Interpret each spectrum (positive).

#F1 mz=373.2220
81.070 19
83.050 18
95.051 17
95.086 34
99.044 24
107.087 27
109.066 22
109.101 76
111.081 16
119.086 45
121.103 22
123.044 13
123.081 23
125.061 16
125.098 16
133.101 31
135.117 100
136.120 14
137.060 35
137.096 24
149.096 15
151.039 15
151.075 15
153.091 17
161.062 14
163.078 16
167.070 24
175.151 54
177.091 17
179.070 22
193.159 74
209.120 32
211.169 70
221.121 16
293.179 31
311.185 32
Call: Likely formula C19H32O7 ([M+H]+, ion C19H33O7+). (p = 0.97). It comes off at 170 s.
Assigned peaks: m/z 311.185 C17H27O5+ (C2H6O2 lost); m/z 211.169 C13H23O2+ (C6H10O5 lost); m/z 193.159 C13H21O+ (C6H12O6 lost); m/z 179.070 C10H11O3+ (C9H22O4 lost); m/z 177.091 C11H13O2+ (C8H20O5 lost); m/z 167.070 C9H11O3+; m/z 153.091 C9H13O2+; m/z 151.075 C9H11O2+; m/z 151.039 C8H7O3+; m/z 149.096 C10H13O+; m/z 137.096 C9H13O+; m/z 137.060 C8H9O2+; m/z 135.117 C10H15+; m/z 133.101 C10H13+; m/z 123.044 C7H7O2+; m/z 119.086 C9H11+; m/z 111.081 C7H11O+; m/z 109.101 C8H13+; m/z 99.044 C5H7O2+; m/z 95.086 C7H11+; m/z 83.050 C5H7O+; m/z 81.070 C6H9+

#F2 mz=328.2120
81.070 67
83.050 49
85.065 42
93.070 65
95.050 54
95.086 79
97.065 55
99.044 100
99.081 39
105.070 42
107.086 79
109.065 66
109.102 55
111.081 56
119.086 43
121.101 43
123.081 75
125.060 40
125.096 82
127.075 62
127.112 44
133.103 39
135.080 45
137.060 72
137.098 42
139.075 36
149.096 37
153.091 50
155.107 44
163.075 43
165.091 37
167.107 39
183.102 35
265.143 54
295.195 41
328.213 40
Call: Composition C17H30NO5+; not identified further. Another ion of the same compound would help confirm this. (p = 0.95). It comes off at 192 s.
Assigned peaks: m/z 328.213 C17H30NO5+ (precursor); m/z 265.143 C15H21O4+ (C2H9NO lost); m/z 183.102 C10H15O3+ (C7H15NO2 lost); m/z 167.107 C10H15O2+ (C7H15NO3 lost); m/z 165.091 C10H13O2+ (C7H17NO3 lost); m/z 163.075 C10H11O2+ (C7H19NO3 lost); m/z 155.107 C9H15O2+ (C8H15NO3 lost); m/z 153.091 C9H13O2+ (C8H17NO3 lost); m/z 149.096 C10H13O+ (C7H17NO4 lost); m/z 139.075 C8H11O2+ (C9H19NO3 lost); m/z 137.060 C8H9O2+ (C9H21NO3 lost); m/z 127.112 C8H15O+; m/z 127.075 C7H11O2+; m/z 125.060 C7H9O2+; m/z 119.086 C9H11+; m/z 111.081 C7H11O+; m/z 109.102 C8H13+; m/z 109.065 C7H9O+; m/z 107.086 C8H11+; m/z 105.070 C8H9+; m/z 99.081 C6H11O+; m/z 99.044 C5H7O2+; m/z 97.065 C6H9O+; m/z 95.086 C7H11+; m/z 95.050 C6H7O+; m/z 93.070 C7H9+; m/z 85.065 C5H9O+; m/z 83.050 C5H7O+; m/z 81.070 C6H9+

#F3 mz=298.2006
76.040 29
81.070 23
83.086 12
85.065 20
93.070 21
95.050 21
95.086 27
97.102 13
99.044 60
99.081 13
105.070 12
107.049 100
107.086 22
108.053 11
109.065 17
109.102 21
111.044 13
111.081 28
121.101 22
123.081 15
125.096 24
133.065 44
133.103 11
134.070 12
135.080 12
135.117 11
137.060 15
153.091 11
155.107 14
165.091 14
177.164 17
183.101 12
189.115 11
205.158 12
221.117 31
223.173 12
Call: Composition C16H28NO4+; not identified further. (p = 0.98). It comes off at 203 s.
Assigned peaks: m/z 221.117 C13H17O3+ (C3H11NO lost); m/z 205.158 C14H21O+ (C2H7NO3 lost); m/z 183.101 C10H15O3+ (C6H13NO lost); m/z 177.164 C13H21+ (C3H7NO4 lost); m/z 165.091 C10H13O2+ (C6H15NO2 lost); m/z 155.107 C9H15O2+ (C7H13NO2 lost); m/z 153.091 C9H13O2+ (C7H15NO2 lost); m/z 137.060 C8H9O2+ (C8H19NO2 lost); m/z 135.117 C10H15+ (C6H13NO4 lost); m/z 133.065 C9H9O+ (C7H19NO3 lost); m/z 111.081 C7H11O+ (C9H17NO3 lost); m/z 111.044 C6H7O2+ (C10H21NO2 lost); m/z 109.102 C8H13+ (C8H15NO4 lost); m/z 109.065 C7H9O+ (C9H19NO3 lost); m/z 107.086 C8H11+ (C8H17NO4 lost); m/z 107.049 C7H7O+ (C9H21NO3 lost); m/z 105.070 C8H9+ (C8H19NO4 lost); m/z 99.081 C6H11O+ (C10H17NO3 lost); m/z 99.044 C5H7O2+ (C11H21NO2 lost); m/z 97.102 C7H13+; m/z 95.086 C7H11+; m/z 95.050 C6H7O+; m/z 93.070 C7H9+; m/z 85.065 C5H9O+; m/z 83.086 C6H11+; m/z 81.070 C6H9+; m/z 76.040 C2H6NO2+

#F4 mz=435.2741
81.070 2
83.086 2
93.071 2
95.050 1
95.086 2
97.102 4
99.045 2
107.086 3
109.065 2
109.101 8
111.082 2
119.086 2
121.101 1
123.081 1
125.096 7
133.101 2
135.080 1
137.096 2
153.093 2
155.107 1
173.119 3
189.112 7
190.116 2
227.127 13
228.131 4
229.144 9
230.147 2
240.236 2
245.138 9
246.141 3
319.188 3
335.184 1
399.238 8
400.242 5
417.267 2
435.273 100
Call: The ion is best explained as C25H39O6+. It comes off at 257 s.
Assigned peaks: m/z 435.273 C25H39O6+ (precursor); m/z 335.184 C19H27O5+ (C6H12O lost); m/z 245.138 C12H21O5+ (C13H18O lost); m/z 229.144 C12H21O4+; m/z 227.127 C12H19O4+; m/z 189.112 C9H17O4+; m/z 155.107 C9H15O2+; m/z 137.096 C9H13O+; m/z 133.101 C10H13+; m/z 119.086 C9H11+; m/z 109.101 C8H13+; m/z 109.065 C7H9O+; m/z 107.086 C8H11+; m/z 99.045 C5H7O2+; m/z 97.102 C7H13+; m/z 95.086 C7H11+; m/z 95.050 C6H7O+; m/z 83.086 C6H11+; m/z 81.070 C6H9+

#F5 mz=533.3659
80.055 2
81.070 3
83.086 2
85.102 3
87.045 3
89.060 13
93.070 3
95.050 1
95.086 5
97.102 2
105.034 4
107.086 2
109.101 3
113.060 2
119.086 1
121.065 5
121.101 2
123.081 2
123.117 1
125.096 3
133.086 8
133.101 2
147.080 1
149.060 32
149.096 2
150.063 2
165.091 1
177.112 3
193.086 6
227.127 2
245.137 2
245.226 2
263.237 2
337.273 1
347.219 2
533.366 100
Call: Likely formula C26H54O9 ([M+Na]+, ion C26H54NaO9+). Another ion of the same compound would help confirm this. (p = 0.91). It comes off at 313 s.
Assigned peaks: m/z 533.366 C26H54NaO9+ (precursor); m/z 263.237 C18H31O+; m/z 245.226 C18H29+; m/z 245.137 C10H22NaO5+; m/z 193.086 C11H13O3+; m/z 177.112 C8H17O4+; m/z 165.091 C10H13O2+; m/z 149.096 C10H13O+; m/z 149.060 C9H9O2+; m/z 147.080 C10H11O+; m/z 133.101 C10H13+; m/z 133.086 C6H13O3+; m/z 123.117 C9H15+; m/z 121.065 C8H9O+; m/z 119.086 C9H11+; m/z 113.060 C6H9O2+; m/z 109.101 C8H13+; m/z 107.086 C8H11+; m/z 105.034 C7H5O+; m/z 97.102 C7H13+; m/z 95.086 C7H11+; m/z 95.050 C6H7O+; m/z 93.070 C7H9+; m/z 89.060 C4H9O2+; m/z 87.045 C4H7O2+; m/z 85.102 C6H13+; m/z 83.086 C6H11+; m/z 81.070 C6H9+

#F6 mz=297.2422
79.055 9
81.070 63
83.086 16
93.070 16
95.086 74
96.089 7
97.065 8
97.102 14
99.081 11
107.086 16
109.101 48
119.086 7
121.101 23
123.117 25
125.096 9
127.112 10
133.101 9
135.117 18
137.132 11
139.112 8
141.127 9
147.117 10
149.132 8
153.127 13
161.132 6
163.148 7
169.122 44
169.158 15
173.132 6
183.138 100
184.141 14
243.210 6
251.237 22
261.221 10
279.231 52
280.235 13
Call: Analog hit: FA 18:2 | [M+H-H2O]+ | delta +34.0055 | +H2O2. (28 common, 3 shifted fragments) That gives C18H33O3+. The link is tentative. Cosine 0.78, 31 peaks. It comes off at 325 s.
Assigned peaks: m/z 279.231 C18H31O2+ (H2O lost); m/z 183.138 C11H19O2+ (C7H14O lost); m/z 169.122 C10H17O2+ (C8H16O lost); m/z 163.148 C12H19+ (C6H14O3 lost); m/z 161.132 C12H17+ (C6H16O3 lost); m/z 149.132 C11H17+ (C7H16O3 lost); m/z 147.117 C11H15+ (C7H18O3 lost); m/z 141.127 C9H17O+ (C9H16O2 lost); m/z 137.132 C10H17+ (C8H16O3 lost); m/z 135.117 C10H15+ (C8H18O3 lost); m/z 133.101 C10H13+ (C8H20O3 lost); m/z 127.112 C8H15O+ (C10H18O2 lost); m/z 123.117 C9H15+ (C9H18O3 lost); m/z 119.086 C9H11+ (C9H22O3 lost); m/z 109.101 C8H13+ (C10H20O3 lost); m/z 107.086 C8H11+ (C10H22O3 lost); m/z 99.081 C6H11O+ (C12H22O2 lost); m/z 97.102 C7H13+; m/z 97.065 C6H9O+; m/z 95.086 C7H11+; m/z 93.070 C7H9+; m/z 83.086 C6H11+; m/z 81.070 C6H9+; m/z 79.055 C6H7+

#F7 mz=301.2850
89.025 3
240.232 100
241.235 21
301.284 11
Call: Likely formula C17H36N2O2 ([M+H]+, ion C17H37N2O2+). (p = 0.97). It comes off at 370 s.
Assigned peaks: m/z 301.284 C17H37N2O2+ (precursor); m/z 240.232 C15H30NO+ (C2H7NO lost)
Possible structures for C17H36N2O2 [M+H]+ (probability): lauramidopropyl dimethylamine oxide, CCCCCCCCCCCC(=O)NCCC[N+](C)(C)[O-] 0.35; N-[3-(2-hydroxyethylamino)propyl]dodecanamide, CCCCCCCCCCCC(=O)NCCCNCCO 0.05; not listed 0.60

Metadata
Listed for the study as a whole: Homo sapiens, environmental samples
Mass spectrometer: Orbitrap (Q-Exactive)
Study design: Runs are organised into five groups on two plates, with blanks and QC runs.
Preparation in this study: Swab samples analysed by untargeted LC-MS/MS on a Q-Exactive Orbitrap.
Material: swab
